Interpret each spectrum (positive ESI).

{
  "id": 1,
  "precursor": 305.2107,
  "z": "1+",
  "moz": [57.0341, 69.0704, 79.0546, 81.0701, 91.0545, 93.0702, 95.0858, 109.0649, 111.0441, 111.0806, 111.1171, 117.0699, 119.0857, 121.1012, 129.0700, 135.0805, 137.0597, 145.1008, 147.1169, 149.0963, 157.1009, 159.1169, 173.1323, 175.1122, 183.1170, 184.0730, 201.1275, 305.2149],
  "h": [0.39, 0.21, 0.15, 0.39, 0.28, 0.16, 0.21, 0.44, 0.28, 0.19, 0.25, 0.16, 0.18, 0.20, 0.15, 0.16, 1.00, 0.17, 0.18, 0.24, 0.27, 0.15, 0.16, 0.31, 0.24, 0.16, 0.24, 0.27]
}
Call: Ion formula C19H29O3+; adduct and structure open. Confidence 0.99. Elutes at 21.1 min.
Annotated peaks: m/z 305.2149 precursor; m/z 201.1275 C14H17O+ (C5H12O2 lost); m/z 175.1122 C12H15O+ (C7H14O2 lost); m/z 173.1323 C13H17+ (C6H12O3 lost); m/z 159.1169 C12H15+ (C7H14O3 lost); m/z 157.1009 C12H13+ (C7H16O3 lost); m/z 149.0963 C10H13O+ (C9H16O2 lost); m/z 147.1169 C11H15+ (C8H14O3 lost); m/z 145.1008 C11H13+ (C8H16O3 lost); m/z 137.0597 C8H9O2+ (C11H20O lost); m/z 135.0805 C9H11O+ (C10H18O2 lost); m/z 129.0700 C10H9+ (C9H20O3 lost); m/z 121.1012 C9H13+ (C10H16O3 lost); m/z 119.0857 C9H11+ (C10H18O3 lost); m/z 117.0699 C9H9+ (C10H20O3 lost); m/z 111.1171 C8H15+ (C11H14O3 lost); m/z 111.0806 C7H11O+ (C12H18O2 lost); m/z 111.0441 C6H7O2+ (C13H22O lost); m/z 109.0649 C7H9O+ (C12H20O2 lost); m/z 95.0858 C7H11+; m/z 93.0702 C7H9+; m/z 91.0545 C7H7+; m/z 81.0701 C6H9+; m/z 79.0546 C6H7+; m/z 69.0704 C5H9+; m/z 57.0341 C3H5O+

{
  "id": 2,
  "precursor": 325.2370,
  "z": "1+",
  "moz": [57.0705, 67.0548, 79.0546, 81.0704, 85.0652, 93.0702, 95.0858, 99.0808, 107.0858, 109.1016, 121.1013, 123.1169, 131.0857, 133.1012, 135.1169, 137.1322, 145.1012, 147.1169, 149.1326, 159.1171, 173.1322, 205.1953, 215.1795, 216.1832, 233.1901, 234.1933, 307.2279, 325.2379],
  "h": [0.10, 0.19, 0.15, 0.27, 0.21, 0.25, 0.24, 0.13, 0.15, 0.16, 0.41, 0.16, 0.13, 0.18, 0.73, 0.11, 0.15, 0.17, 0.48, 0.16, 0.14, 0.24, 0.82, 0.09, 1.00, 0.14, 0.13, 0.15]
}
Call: Ion formula C19H33O4+; adduct and structure open. Confidence 1.00. Elutes at 20.9 min.
Annotated peaks: m/z 325.2379 precursor; m/z 307.2279 C19H31O3+ (H2O lost); m/z 233.1901 C16H25O+ (C3H8O3 lost); m/z 215.1795 C16H23+ (C3H10O4 lost); m/z 205.1953 C15H25+ (C4H8O4 lost); m/z 173.1322 C13H17+ (C6H16O4 lost); m/z 159.1171 C12H15+ (C7H18O4 lost); m/z 149.1326 C11H17+ (C8H16O4 lost); m/z 147.1169 C11H15+ (C8H18O4 lost); m/z 145.1012 C11H13+ (C8H20O4 lost); m/z 137.1322 C10H17+ (C9H16O4 lost); m/z 135.1169 C10H15+ (C9H18O4 lost); m/z 133.1012 C10H13+ (C9H20O4 lost); m/z 131.0857 C10H11+ (C9H22O4 lost); m/z 123.1169 C9H15+; m/z 121.1013 C9H13+; m/z 109.1016 C8H13+; m/z 107.0858 C8H11+; m/z 99.0808 C6H11O+; m/z 95.0858 C7H11+; m/z 93.0702 C7H9+; m/z 85.0652 C5H9O+; m/z 81.0704 C6H9+; m/z 79.0546 C6H7+; m/z 67.0548 C5H7+; m/z 57.0705 C4H9+

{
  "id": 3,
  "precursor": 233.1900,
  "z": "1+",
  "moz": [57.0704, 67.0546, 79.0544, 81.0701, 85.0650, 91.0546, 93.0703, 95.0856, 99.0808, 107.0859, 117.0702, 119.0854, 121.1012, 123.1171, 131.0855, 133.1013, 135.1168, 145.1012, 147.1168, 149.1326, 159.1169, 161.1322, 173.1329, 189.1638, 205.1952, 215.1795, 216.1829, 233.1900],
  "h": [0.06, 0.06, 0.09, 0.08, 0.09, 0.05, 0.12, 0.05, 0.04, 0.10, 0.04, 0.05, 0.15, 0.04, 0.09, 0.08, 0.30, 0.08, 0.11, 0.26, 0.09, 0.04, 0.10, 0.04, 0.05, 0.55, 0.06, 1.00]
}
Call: Ion formula C16H25O+; adduct and structure open. Confidence 1.00. Elutes at 20.9 min.
Annotated peaks: m/z 233.1900 precursor; m/z 215.1795 C16H23+ (H2O lost); m/z 205.1952 C15H25+ (CO lost); m/z 189.1638 C14H21+ (C2H4O lost); m/z 173.1329 C13H17+ (C3H8O lost); m/z 161.1322 C12H17+ (C4H8O lost); m/z 159.1169 C12H15+ (C4H10O lost); m/z 149.1326 C11H17+ (C5H8O lost); m/z 147.1168 C11H15+ (C5H10O lost); m/z 145.1012 C11H13+ (C5H12O lost); m/z 135.1168 C10H15+ (C6H10O lost); m/z 133.1013 C10H13+ (C6H12O lost); m/z 131.0855 C10H11+ (C6H14O lost); m/z 123.1171 C9H15+ (C7H10O lost); m/z 121.1012 C9H13+ (C7H12O lost); m/z 119.0854 C9H11+ (C7H14O lost); m/z 117.0702 C9H9+ (C7H16O lost); m/z 107.0859 C8H11+ (C8H14O lost); m/z 99.0808 C6H11O+ (C10H14 lost); m/z 95.0856 C7H11+ (C9H14O lost); m/z 93.0703 C7H9+ (C9H16O lost); m/z 91.0546 C7H7+ (C9H18O lost); m/z 85.0650 C5H9O+ (C11H16 lost); m/z 81.0701 C6H9+ (C10H16O lost); m/z 79.0544 C6H7+ (C10H18O lost); m/z 67.0546 C5H7+ (C11H18O lost); m/z 57.0704 C4H9+ (C12H16O lost)

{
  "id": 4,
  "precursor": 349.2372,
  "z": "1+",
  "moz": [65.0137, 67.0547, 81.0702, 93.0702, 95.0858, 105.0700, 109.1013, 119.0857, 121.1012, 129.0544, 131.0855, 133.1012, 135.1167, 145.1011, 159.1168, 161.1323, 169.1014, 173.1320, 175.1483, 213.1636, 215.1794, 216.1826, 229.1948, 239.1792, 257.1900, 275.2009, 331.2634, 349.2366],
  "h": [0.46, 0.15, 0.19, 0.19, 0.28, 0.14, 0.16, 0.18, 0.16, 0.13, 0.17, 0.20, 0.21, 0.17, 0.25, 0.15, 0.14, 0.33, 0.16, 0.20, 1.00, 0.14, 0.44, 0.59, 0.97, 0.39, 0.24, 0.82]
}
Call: Ion formula C21H33O4+; adduct and structure open. Confidence 0.99. Elutes at 20.9 min.
Annotated peaks: m/z 349.2366 precursor; m/z 275.2009 C18H27O2+ (C3H6O2 lost); m/z 257.1900 C18H25O+ (C3H8O3 lost); m/z 239.1792 C18H23+ (C3H10O4 lost); m/z 229.1948 C17H25+ (C4H8O4 lost); m/z 215.1794 C16H23+ (C5H10O4 lost); m/z 213.1636 C16H21+ (C5H12O4 lost); m/z 175.1483 C13H19+ (C8H14O4 lost); m/z 173.1320 C13H17+ (C8H16O4 lost); m/z 169.1014 C13H13+ (C8H20O4 lost); m/z 161.1323 C12H17+ (C9H16O4 lost); m/z 159.1168 C12H15+ (C9H18O4 lost); m/z 145.1011 C11H13+; m/z 135.1167 C10H15+; m/z 133.1012 C10H13+; m/z 131.0855 C10H11+; m/z 129.0544 C6H9O3+; m/z 121.1012 C9H13+; m/z 119.0857 C9H11+; m/z 109.1013 C8H13+; m/z 105.0700 C8H9+; m/z 95.0858 C7H11+; m/z 93.0702 C7H9+; m/z 81.0702 C6H9+; m/z 67.0547 C5H7+

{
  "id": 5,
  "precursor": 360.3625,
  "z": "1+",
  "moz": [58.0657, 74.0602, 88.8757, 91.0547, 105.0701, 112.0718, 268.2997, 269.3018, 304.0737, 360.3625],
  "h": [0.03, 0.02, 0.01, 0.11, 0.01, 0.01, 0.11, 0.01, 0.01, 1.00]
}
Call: [M]+ of C25H46N: Cetalkonium, CCCCCCCCCCCCCCCC[N+](C)(C)Cc1ccccc1, or an isomer much like it. Likely class: Benzene and substituted derivatives. Confidence 0.94. Elutes at 20.9 min.
Possible structures for C25H46N [M]+ (probability): Cetalkonium, CCCCCCCCCCCCCCCC[N+](C)(C)Cc1ccccc1 (94%); none of these (6%)
Annotated peaks: m/z 360.3625 precursor; m/z 268.2997 C18H38N+ (C7H8 lost); m/z 105.0701 C8H9+; m/z 91.0547 C7H7+; m/z 58.0657 C3H8N+

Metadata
Source: Pavona decussata
MS platform: ThermoTM Q-ExactiveTM mass spectrometer
Preparation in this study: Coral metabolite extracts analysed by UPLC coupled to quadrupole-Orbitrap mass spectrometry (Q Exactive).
Material: coral
Title: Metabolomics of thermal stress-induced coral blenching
